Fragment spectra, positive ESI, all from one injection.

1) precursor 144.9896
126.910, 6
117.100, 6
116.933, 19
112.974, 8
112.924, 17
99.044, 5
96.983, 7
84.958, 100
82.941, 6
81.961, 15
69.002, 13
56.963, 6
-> No confident match or formula. tR 413 s.

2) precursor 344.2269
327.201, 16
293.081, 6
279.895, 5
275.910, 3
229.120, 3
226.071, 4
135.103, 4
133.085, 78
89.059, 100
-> C14H30O8, seen as [M+NH4]+; assigned to heptaethylene glycol, OCCOCCOCCOCCOCCOCCOCCO. Class: Organooxygen compounds. Confidence 0.94. tR 418 s.
Annotated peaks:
m/z 89.059 C4H9O2+ (piece *CCOCCO)
m/z 133.085 C6H13O3+ (piece *CCOCCOCCO)
m/z 327.201 C14H31O8+
Chance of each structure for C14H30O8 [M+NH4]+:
heptaethylene glycol, OCCOCCOCCOCCOCCOCCOCCO: 0.94
not listed: 0.06

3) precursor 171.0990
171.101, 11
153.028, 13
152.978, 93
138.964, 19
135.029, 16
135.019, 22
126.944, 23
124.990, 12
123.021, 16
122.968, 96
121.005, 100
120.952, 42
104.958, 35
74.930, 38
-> Not annotated. tR 444 s.

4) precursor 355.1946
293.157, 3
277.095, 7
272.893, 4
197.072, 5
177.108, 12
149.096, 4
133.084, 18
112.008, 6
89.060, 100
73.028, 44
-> The ion is C15H31O9+. This ion alone may not settle the call. Confidence 0.95. tR 469 s.
Annotated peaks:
m/z 73.028 C3H5O2+
m/z 89.060 C4H9O2+
m/z 133.084 C6H13O3+

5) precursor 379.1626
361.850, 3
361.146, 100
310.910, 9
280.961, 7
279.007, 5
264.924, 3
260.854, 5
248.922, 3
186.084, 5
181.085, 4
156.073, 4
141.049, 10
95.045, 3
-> No annotation. tR 473 s.

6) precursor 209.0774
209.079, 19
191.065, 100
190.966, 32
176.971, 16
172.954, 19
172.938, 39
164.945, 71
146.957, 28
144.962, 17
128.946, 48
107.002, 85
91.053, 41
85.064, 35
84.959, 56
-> Unassigned. tR 486 s.

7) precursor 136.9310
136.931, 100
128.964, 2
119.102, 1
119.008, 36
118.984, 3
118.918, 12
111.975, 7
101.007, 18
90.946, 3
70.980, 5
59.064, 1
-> Unknown. tR 487 s.

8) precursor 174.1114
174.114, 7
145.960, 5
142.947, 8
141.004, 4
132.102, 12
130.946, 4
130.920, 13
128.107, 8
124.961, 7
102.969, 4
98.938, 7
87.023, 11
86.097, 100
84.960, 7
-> C8H16NO3+; most likely C8H15NO3 as [M+H]+. No structure assigned. Class: Carboxylic acids and derivatives. Confidence 0.97. tR 496 s.
Annotated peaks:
m/z 86.097 C5H12N+
m/z 128.107 C7H14NO+
m/z 132.102 C6H14NO2+
m/z 174.114 C8H16NO3+ precursor
Chance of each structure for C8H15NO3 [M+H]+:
N-Acetyl-allo-isoleucine, CCC(C)C(NC(C)=O)C(=O)O: 0.25
N-acetyl-d-norleucine, CCCCC(NC(C)=O)C(=O)O: 0.09
N-acetyl-l-leucine, CC(=O)NC(CC(C)C)C(=O)O: 0.09
not listed: 0.57

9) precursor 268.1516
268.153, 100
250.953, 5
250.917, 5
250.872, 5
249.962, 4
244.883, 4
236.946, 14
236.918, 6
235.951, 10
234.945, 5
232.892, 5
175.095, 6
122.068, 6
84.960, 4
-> Not annotated. tR 497 s.

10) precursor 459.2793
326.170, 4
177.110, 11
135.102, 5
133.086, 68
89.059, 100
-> C20H42O11, seen as [M+H]+; assigned to decaethylene glycol, OCCOCCOCCOCCOCCOCCOCCOCCOCCOCCO. Class: Organooxygen compounds. Confidence 0.90. tR 502 s.
Annotated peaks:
m/z 89.059 C4H9O2+ (piece *CCOCCO)
m/z 133.086 C6H13O3+ (piece *CCOCCOCCO)
m/z 135.102 C6H15O3+ (piece *CCOCCOCCO)
m/z 177.110 C8H17O4+ (piece *CCOCCOCCOCCO)
Chance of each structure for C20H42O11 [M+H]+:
decaethylene glycol, OCCOCCOCCOCCOCCOCCOCCOCCOCCOCCO: 0.90
not listed: 0.10

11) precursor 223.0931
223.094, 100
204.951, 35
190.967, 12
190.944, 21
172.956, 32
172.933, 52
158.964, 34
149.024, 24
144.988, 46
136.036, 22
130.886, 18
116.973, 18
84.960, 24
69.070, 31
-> Unassigned. tR 505 s.

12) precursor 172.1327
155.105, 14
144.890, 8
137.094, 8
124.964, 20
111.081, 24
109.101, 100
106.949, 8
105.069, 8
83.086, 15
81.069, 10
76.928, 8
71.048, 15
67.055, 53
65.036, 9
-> The ion is C9H18NO2+. Confidence 1.00. tR 508 s.
Annotated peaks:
m/z 67.055 C5H7+
m/z 71.048 C4H7O+
m/z 81.069 C6H9+
m/z 83.086 C6H11+
m/z 105.069 C8H9+
m/z 109.101 C8H13+
m/z 111.081 C7H11O+
m/z 155.105 C9H15O2+

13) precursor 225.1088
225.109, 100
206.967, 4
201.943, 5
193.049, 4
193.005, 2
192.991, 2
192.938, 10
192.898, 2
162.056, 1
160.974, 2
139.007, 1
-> Not annotated. tR 520 s.

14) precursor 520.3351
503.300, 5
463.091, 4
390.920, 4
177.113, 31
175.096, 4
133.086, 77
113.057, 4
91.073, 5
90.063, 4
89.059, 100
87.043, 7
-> Tentative: undecaethylene glycol (C22H46O12, [M+NH4]+), OCCOCCOCCOCCOCCOCCOCCOCCOCCOCCOCCO, or a close isomer. (Organic oxygen compounds / Organooxygen compounds). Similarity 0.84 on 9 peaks. tR 524 s.
Annotated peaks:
m/z 87.043 C4H7O2+
m/z 89.059 C4H9O2+
m/z 133.086 C6H13O3+
m/z 175.096 C8H15O4+
m/z 177.113 C8H17O4+

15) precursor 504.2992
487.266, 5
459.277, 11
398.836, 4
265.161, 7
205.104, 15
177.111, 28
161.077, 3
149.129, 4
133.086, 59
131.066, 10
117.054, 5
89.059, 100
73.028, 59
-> C21H46NO12+; most likely C21H42O12 as [M+NH4]+. No structure assigned. Class: Carboxylic acids and derivatives. Confidence 0.91. tR 544 s.
Annotated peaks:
m/z 73.028 C3H5O2+
m/z 89.059 C4H9O2+
m/z 117.054 C5H9O3+
m/z 133.086 C6H13O3+
m/z 177.111 C8H17O4+
m/z 205.104 C9H17O5+
m/z 459.277 C20H43O11+

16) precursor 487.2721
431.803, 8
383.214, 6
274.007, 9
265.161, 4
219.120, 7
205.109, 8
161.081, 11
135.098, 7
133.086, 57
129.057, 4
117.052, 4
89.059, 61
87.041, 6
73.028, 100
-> The ion is C21H43O12+. This ion alone may not settle the call. Confidence 0.94. tR 544 s.
Annotated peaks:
m/z 73.028 C3H5O2+
m/z 89.059 C4H9O2+
m/z 133.086 C6H13O3+
m/z 161.081 C7H13O4+
m/z 219.120 C10H19O5+

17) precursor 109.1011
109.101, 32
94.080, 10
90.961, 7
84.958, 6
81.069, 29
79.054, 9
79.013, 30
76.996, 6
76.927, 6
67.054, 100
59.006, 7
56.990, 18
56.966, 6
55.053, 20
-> The ion is C8H13+. Confidence 0.99. tR 568 s.
Annotated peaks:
m/z 55.053 C4H7+
m/z 67.054 C5H7+
m/z 79.054 C6H7+
m/z 81.069 C6H9+
m/z 109.101 C8H13+ precursor

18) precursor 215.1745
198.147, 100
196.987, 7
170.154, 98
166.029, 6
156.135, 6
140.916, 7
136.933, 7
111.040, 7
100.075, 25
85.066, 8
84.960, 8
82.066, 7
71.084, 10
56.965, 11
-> C11H23N2O2+; most likely C11H22N2O2 as [M+H]+. No structure assigned. Class: Fatty Acyls. Confidence 0.94. tR 570 s.
Annotated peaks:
m/z 71.084 C5H11+
m/z 82.066 C5H8N+
m/z 85.066 C5H9O+
m/z 100.075 C5H10NO+
m/z 170.154 C10H20NO+
m/z 198.147 C11H20NO2+
Chance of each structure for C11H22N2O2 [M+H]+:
N'-pentylhexanediamide, CCCCCNC(=O)CCCCC(N)=O: 0.38
CCC(C)CNC(=O)CCCCC(N)=O (in silico): 0.07
N'-(3-methylbutyl)hexanediamide, CC(C)CCNC(=O)CCCCC(N)=O: 0.04
not listed: 0.51

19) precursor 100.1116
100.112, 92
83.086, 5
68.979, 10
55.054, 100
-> The ion is C6H14N+. Confidence 1.00. tR 668 s.
Annotated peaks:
m/z 55.054 C4H7+
m/z 83.086 C6H11+
m/z 100.112 C6H14N+ precursor
Chance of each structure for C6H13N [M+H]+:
Hexamethyleneimine, C1CCCNCC1: 0.14
Cyclohexylamine, NC1CCCCC1: 0.09
1,2-dimethylcyclobutan-1-amine, CC1CCC1(C)N: 0.07
2,4-dimethylcyclobutan-1-amine, CC1CC(C)C1N: 0.07
2,3-dimethylcyclobutan-1-amine, CC1CC(N)C1C: 0.06
not listed: 0.57

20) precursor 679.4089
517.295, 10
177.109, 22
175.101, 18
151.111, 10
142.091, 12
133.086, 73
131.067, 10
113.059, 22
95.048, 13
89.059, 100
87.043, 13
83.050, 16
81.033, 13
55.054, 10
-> C30H62O16, seen as [M+H]+; assigned to HO-PEG15-OH, OCCOCCOCCOCCOCCOCCOCCOCCOCCOCCOCCOCCOCCOCCOCCO. Confidence 0.99. tR 725 s.
Annotated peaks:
m/z 55.054 C4H7+
m/z 81.033 C5H5O+
m/z 83.050 C5H7O+
m/z 87.043 C4H7O2+
m/z 89.059 C4H9O2+ (piece *CCOCCO)
m/z 95.048 C6H7O+
m/z 113.059 C6H9O2+
m/z 133.086 C6H13O3+ (piece *CCOCCOCCO)
m/z 151.111 C10H15O+
Chance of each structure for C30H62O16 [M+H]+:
HO-PEG15-OH, OCCOCCOCCOCCOCCOCCOCCOCCOCCOCCOCCOCCOCCOCCOCCO: 0.99
not listed: 0.01

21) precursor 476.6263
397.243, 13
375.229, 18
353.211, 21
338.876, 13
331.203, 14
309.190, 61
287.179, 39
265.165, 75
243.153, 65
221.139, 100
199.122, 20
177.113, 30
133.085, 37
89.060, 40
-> Unknown. tR 727 s.

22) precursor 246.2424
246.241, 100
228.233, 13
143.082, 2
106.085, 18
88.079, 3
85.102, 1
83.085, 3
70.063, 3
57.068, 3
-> The ion is C14H32NO2+. Confidence 1.00. tR 730 s.
Annotated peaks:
m/z 57.068 C4H9+
m/z 83.085 C6H11+
m/z 85.102 C6H13+
m/z 228.233 C14H30NO+
m/z 246.241 C14H32NO2+ precursor

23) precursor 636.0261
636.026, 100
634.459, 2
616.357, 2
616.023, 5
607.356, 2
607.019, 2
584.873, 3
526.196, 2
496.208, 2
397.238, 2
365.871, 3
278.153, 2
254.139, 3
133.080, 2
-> Not annotated. tR 766 s.

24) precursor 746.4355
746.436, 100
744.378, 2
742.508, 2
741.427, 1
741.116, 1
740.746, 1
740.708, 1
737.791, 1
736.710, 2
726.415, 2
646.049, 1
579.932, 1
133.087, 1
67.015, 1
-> No confident match or formula. tR 782 s.

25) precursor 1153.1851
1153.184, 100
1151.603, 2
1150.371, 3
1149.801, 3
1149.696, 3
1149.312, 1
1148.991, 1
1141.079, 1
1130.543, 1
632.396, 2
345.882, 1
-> Unassigned. tR 789 s.

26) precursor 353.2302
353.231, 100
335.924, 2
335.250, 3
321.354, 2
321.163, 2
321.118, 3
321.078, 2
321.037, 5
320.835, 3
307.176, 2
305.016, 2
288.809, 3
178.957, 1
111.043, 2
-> Unknown. tR 810 s.

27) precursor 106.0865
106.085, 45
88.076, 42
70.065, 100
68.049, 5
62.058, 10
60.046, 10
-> C4H11NO2, seen as [M+H]+; assigned to Diethanolamine, OCCNCCO. Class: Organonitrogen compounds. Confidence 0.93. tR 822 s.
Annotated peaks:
m/z 70.065 C4H8N+
m/z 88.076 C4H10NO+
m/z 106.085 C4H12NO2+ precursor
Chance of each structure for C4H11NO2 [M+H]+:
Diethanolamine, OCCNCCO: 0.93
not listed: 0.07

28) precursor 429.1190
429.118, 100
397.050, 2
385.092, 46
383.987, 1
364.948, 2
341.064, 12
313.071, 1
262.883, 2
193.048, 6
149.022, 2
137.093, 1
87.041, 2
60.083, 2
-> The ion is C22H21O9+. This ion alone may not settle the call. Confidence 0.90. tR 831 s.
Annotated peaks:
m/z 149.022 C8H5O3+
m/z 193.048 C10H9O4+
m/z 341.064 C18H13O7+
m/z 385.092 C20H17O8+
m/z 429.118 C22H21O9+ precursor

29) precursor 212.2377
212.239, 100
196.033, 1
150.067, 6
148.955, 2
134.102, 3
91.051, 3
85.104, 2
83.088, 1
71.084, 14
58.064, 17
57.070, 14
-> C14H30N+; most likely C14H29N as [M+H]+. No structure assigned. Class: Organonitrogen compounds. Confidence 0.96. tR 837 s.
Annotated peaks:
m/z 57.070 C4H9+
m/z 58.064 C3H8N+
m/z 71.084 C5H11+
m/z 212.239 C14H30N+ precursor

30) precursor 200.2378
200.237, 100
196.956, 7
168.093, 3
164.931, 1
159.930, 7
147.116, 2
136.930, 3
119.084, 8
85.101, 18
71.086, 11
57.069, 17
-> The ion is C13H30N+. Class: Organonitrogen compounds. Confidence 0.97. tR 839 s.
Annotated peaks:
m/z 57.069 C4H9+
m/z 71.086 C5H11+
m/z 85.101 C6H13+
m/z 200.237 C13H30N+ precursor

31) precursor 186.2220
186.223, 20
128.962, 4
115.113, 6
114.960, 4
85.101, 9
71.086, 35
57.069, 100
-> The ion is C12H28N+. Class: Organonitrogen compounds. Confidence 1.00. tR 841 s.
Annotated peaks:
m/z 57.069 C4H9+
m/z 71.086 C5H11+
m/z 85.101 C6H13+
m/z 186.223 C12H28N+ precursor

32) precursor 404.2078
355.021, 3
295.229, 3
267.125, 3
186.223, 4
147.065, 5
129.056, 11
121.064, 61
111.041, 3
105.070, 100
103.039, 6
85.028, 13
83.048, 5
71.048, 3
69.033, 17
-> C22H30NO6+; most likely C22H26O6 as [M+NH4]+. No structure assigned. Confidence 0.95. tR 846 s.
Annotated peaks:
m/z 69.033 C4H5O+
m/z 83.048 C5H7O+
m/z 85.028 C4H5O2+
m/z 103.039 C4H7O3+
m/z 105.070 C8H9+
m/z 121.064 C8H9O+
m/z 129.056 C6H9O3+
m/z 147.065 C6H11O4+
Chance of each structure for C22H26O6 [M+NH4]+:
Cc1ccc(C2OC3COC(c4ccc(C)cc4)OC3C(C(O)CO)O2)cc1: 0.28
Cc1ccc(C2OCC(C(O)C(O)C3COC(c4ccc(C)cc4)O3)O2)cc1: 0.09
Cc1ccccc1C1OC2COC(c3ccccc3C)OC2C(C(O)CO)O1: 0.04
Cc1ccc(C2OCC(C3OC(c4ccc(C)cc4)OC3C(O)CO)O2)cc1: 0.03
not listed: 0.56

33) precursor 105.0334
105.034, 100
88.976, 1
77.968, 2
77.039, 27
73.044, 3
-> The ion is C7H5O+. Confidence 0.91. tR 852 s.
Annotated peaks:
m/z 77.039 C6H5+
m/z 105.034 C7H5O+ precursor
Chance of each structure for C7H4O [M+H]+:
bicyclo[3.1.0]hexa-1,3,5-triene-2-carbaldehyde, O=Cc1ccc2cc1-2: 0.07
bicyclo[4.1.0]hepta-1,3,5-trien-7-one, O=c1c2ccccc12: 0.04
not listed: 0.89

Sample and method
Species: Mus musculus
Mass spectrometer: 6545 Q-TOF LC/MS
This injection: material: bronchoalveolar lavage fluid; treatment: ARDS, LPS; extract: chloroform-methanol-water (1:3:1); latitude and longitude as deposited: 40.00 N, 83.02 W; health: ARDS
Data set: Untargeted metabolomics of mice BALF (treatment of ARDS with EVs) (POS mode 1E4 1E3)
